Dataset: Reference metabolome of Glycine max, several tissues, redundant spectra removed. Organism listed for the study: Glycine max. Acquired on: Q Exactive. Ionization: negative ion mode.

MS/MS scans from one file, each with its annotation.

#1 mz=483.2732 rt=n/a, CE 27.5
78.9590 (18%) O3P-, 152.9959 (33%) C3H6O5P-, 227.0327 (3%), 255.2331 (100%) C16H31O2-, 483.2736 (51%) C22H44O9P- precursor
Identity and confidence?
lysophosphatidylglycerol; LPG 16:0; C22H45O9P; [M-H]-.

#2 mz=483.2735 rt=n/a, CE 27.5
78.9590 (19%) O3P-, 152.9959 (33%) C3H6O5P-, 227.0324 (4%), 255.2331 (100%) C16H31O2-, 256.2362 (3%), 483.2734 (57%) C22H44O9P- precursor
Which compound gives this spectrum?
LPG 16:0, C22H45O9P, [M-H]-; lysophosphatidylglycerol by its class-specific fragments. Branching and the place of the chain on the backbone are not determined.

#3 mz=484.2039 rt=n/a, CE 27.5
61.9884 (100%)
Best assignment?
Level 4: C19H34NO13-.

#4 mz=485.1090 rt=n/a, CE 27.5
59.0138 (31%) C2H3O2-, 71.0136 (12%) C3H3O2-, 81.0345 (15%) C5H5O-, 83.0137 (15%) C4H3O2-, 85.0295 (34%) C4H5O2-, 99.0450 (15%) C5H7O2-, 111.0089 (32%) C5H3O3-, 121.0294 (100%) C7H5O2-, 127.0398 (28%) C6H7O3-, 129.0191 (18%) C5H5O4-, 133.0661 (21%) C9H9O-, 147.0452 (88%) C9H7O2-, 171.0304 (14%) C7H7O5-, 189.0552 (15%) C11H9O3-
What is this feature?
Composition C24H21O11-; not identified further. Estimated probability 0.93.

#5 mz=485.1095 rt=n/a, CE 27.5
59.0139 (61%) C2H3O2-, 71.0139 (16%) C3H3O2-, 82.9541 (11%), 83.0140 (20%) C4H3O2-, 85.0295 (30%) C4H5O2-, 99.0452 (15%) C5H7O2-, 111.0088 (22%) C5H3O3-, 121.0295 (82%) C7H5O2-, 127.0400 (23%) C6H7O3-, 129.0196 (16%) C5H5O4-, 133.0659 (28%) C9H9O-, 147.0453 (100%) C9H7O2-, 161.0605 (15%) C10H9O2-, 189.0555 (17%) C11H9O3-
What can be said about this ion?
Composition C24H21O11-; not identified further. Estimated probability 0.93.

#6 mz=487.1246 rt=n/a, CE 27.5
59.0139 (18%) C2H3O2-, 73.0294 (3%), 82.9542 (15%), 196.0529 (6%), 211.0403 (8%) C13H7O3-, 239.0350 (16%), 240.0429 (41%) C14H8O4-•, 267.0302 (12%), 268.0379 (100%) C15H8O5-•, 269.0414 (4%), 282.0535 (20%) C16H10O5-•, 283.0615 (84%) C16H11O5-, 427.1045 (14%) C22H19O9- (C2H4O2 lost), 487.1242 (4%) C24H23O11- precursor
What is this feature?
Composition C24H23O11-; not identified further. Estimated probability 1.00.

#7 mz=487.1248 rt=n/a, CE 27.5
187.0403 (2%), 196.0529 (6%), 211.0399 (3%), 239.0350 (4%), 240.0429 (42%) C14H8O4-•, 267.0300 (3%), 268.0378 (100%) C15H8O5-•, 282.0534 (3%), 283.0613 (83%) C16H11O5-
Best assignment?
Ion C24H23O11-, likely [M-H]- of C24H24O11; structure open. Estimated probability 0.97.
Candidates for C24H24O11 [M-H]-, with the chance of each: COc1ccc(-c2coc3cc(OC4OC(CO)C(O)C(O)C4OC(C)=O)cc(O)c3c2=O)cc1 (in silico) (0.11); COc1ccc(-c2coc3cc(OC4OC(COC(C)=O)C(O)C(O)C4O)cc(O)c3c2=O)cc1 (in silico) (0.04); other (0.85)

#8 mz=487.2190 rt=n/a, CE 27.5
59.0139 (100%) C2H3O2-, 71.0138 (43%) C3H3O2-, 73.0295 (52%) C3H5O2-, 83.0137 (14%) C4H3O2-, 85.0296 (12%) C4H5O2-, 89.0244 (12%) C3H5O3-, 101.0244 (35%) C4H5O3-, 113.0245 (10%) C5H5O3-, 221.1546 (24%) C14H21O2-, 268.0377 (4%), 283.0616 (4%), 383.2075 (11%) C20H31O7-, 401.2177 (29%) C20H33O8- (C3H2O3 lost), 443.2291 (100%) C22H35O9- (CO2 lost)
Annotation?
Ion C23H35O11-, likely [M-H]- of C23H36O11; structure open. Estimated probability 0.98.
